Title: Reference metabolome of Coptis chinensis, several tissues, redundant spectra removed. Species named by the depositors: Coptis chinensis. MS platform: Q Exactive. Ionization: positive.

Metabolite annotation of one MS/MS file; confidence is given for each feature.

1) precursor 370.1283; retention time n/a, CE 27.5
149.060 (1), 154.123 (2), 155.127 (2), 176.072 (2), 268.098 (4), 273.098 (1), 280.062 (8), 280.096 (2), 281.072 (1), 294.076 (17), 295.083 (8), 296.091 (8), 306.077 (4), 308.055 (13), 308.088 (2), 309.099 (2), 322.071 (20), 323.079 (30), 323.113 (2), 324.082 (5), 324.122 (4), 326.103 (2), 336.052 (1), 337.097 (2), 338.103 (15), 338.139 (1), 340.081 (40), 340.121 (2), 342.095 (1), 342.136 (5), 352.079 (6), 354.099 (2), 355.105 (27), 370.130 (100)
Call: Ion C20H20NO6+, likely [M+H]+ of C20H19NO6; structure open.

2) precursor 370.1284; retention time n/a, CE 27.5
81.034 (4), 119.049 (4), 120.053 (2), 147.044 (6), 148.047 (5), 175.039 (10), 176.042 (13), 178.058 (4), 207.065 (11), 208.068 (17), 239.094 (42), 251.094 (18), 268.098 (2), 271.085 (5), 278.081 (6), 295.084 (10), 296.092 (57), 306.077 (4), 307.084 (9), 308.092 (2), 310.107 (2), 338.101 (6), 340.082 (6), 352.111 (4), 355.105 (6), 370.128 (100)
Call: The ion is C20H20NO6+.

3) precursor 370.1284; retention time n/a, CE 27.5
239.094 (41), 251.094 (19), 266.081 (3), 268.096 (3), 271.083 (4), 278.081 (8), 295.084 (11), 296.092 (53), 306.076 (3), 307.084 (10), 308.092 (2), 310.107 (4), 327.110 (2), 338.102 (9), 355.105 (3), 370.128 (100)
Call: The ion is C20H20NO6+.

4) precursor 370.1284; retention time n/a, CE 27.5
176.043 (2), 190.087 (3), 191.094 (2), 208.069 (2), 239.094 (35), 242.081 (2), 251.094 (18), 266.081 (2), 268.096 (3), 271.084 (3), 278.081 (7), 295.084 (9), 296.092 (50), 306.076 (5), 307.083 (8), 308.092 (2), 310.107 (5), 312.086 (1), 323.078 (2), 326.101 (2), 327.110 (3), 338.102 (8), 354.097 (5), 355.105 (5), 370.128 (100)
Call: The ion is C20H20NO6+.

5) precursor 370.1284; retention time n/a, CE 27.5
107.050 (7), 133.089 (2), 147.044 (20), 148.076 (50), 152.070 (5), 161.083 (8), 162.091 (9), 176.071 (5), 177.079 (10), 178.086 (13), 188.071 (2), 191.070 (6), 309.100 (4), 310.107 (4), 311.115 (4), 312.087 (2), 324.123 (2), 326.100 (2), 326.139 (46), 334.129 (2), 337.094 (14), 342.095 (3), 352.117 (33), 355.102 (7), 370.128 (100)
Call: Ion C20H20NO6+, likely [M+H]+ of C20H19NO6; structure open.

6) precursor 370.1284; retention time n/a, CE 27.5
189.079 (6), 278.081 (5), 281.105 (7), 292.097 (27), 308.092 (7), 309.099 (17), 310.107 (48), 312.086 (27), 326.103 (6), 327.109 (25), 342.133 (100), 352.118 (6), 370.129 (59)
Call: Ion C20H20NO6+, likely [M+H]+ of C20H19NO6; structure open.
Structure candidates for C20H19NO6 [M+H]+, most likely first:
- COc1ccc(C=C2c3cc4c(cc3CCN2C=O)OCO4)c(O)c1OC (0.08)
- COc1c(O)ccc(-c2ccc3cc(O)c(O)cc3c2N(C)C=O)c1OC (in silico) (0.04)
- something else (0.88)

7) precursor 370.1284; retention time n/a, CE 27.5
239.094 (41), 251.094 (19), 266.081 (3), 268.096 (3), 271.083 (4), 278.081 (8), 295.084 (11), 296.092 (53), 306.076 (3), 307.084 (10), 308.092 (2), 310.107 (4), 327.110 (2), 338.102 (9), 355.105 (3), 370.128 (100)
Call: The ion is C20H20NO6+.

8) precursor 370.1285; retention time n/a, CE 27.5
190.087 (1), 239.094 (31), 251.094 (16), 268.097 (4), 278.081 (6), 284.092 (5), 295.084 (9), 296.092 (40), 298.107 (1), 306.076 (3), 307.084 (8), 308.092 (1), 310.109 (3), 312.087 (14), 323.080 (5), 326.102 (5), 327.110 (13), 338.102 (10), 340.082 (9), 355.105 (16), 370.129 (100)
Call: The ion is C20H20NO6+.

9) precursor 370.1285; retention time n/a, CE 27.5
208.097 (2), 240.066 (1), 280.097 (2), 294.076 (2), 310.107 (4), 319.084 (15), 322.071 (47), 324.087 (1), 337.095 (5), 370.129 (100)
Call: Ion C20H20NO6+, likely [M+H]+ of C20H19NO6; structure open.
Structure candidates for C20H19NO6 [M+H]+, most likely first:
- COc1ccc2cc(-c3cc4c(cc3CCO)OCO4)[nH]c(=O)c2c1OC (0.17)
- COc1c(C(=O)O)cc(-c2ccc3[nH]c(C)cc(=O)c3c2)c(OC)c1OC (0.06)
- COc1ccc2nc(-c3ccc(OC)c(OC)c3OC)cc(C(=O)O)c2c1 (0.03)
- something else (0.74)

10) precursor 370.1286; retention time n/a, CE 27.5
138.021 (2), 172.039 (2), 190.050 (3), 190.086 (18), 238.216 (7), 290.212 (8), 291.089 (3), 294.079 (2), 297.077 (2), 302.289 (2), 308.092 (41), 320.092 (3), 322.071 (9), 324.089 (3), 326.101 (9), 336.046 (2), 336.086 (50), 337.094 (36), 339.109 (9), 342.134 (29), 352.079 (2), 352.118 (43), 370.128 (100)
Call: Ion C20H20NO6+, likely [M+H]+ of C20H19NO6; structure open.

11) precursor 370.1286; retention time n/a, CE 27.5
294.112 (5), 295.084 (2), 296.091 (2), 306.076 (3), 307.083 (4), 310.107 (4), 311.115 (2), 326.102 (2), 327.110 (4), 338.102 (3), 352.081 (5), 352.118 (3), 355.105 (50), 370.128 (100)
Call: The ion is C20H20NO6+.

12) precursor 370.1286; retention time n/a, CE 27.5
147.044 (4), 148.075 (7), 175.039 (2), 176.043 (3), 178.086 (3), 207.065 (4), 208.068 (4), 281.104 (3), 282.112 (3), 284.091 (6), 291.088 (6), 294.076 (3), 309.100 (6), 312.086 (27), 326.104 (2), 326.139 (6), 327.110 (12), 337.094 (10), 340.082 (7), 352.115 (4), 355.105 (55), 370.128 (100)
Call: Ion C20H20NO6+, likely [M+H]+ of C20H19NO6; structure open.

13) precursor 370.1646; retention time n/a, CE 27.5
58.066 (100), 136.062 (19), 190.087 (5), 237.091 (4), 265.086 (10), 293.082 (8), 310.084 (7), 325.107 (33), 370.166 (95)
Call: Ion C21H24NO5+, likely [M]+ of C21H24NO5; structure open.

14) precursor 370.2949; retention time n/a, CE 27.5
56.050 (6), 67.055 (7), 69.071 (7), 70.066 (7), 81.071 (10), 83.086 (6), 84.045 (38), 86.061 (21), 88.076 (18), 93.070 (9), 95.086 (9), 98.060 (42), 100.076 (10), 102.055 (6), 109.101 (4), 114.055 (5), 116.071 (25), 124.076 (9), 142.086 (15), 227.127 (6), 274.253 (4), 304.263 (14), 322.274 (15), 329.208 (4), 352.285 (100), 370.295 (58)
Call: The ion is C21H40NO4+.

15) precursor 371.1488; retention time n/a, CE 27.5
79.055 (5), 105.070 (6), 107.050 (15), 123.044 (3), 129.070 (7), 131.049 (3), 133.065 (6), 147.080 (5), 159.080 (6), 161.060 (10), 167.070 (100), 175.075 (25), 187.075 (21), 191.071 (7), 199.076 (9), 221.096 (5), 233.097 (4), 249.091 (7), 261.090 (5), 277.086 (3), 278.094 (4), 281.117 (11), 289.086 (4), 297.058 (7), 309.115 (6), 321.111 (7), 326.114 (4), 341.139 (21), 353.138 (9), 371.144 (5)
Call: Ion formula probably C21H23O6+.

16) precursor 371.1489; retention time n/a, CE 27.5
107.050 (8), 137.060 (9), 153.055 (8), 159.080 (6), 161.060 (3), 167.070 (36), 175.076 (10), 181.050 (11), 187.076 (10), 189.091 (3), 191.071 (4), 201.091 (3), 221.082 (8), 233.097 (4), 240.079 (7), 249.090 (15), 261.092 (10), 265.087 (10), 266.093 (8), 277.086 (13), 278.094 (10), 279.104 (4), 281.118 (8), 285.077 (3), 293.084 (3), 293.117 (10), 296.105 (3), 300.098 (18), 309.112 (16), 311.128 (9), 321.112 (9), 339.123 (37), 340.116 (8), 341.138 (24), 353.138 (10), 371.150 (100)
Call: The ion is C21H23O6+.

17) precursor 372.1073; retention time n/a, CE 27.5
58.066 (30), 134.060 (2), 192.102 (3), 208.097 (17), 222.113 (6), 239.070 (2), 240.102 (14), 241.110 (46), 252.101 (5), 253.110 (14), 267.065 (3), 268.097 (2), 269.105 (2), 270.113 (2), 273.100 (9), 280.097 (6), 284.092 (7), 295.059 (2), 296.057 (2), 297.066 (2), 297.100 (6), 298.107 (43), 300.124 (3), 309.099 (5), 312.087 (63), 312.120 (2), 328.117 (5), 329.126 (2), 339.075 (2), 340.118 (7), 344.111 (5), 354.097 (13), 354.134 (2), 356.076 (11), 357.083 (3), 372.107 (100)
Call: Ion formula probably C19H18NO7+.

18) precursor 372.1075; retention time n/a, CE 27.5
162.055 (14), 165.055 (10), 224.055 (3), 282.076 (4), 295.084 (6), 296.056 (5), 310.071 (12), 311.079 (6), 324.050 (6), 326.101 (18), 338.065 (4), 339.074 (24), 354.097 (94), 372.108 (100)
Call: Ion C19H18NO7+, likely [M+H]+ of C19H17NO7; structure open.
Structure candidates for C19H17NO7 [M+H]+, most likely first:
- COc1ccc2c(c1OC)C(=O)N1CCc3cc(O)c(O)cc3C1(O)C2=O (in silico) (0.06)
- COc1cc2c(cc1OC)N1C(=O)c3c(ccc(OC)c3OC)C1OC2=O (0.05)
- something else (0.89)
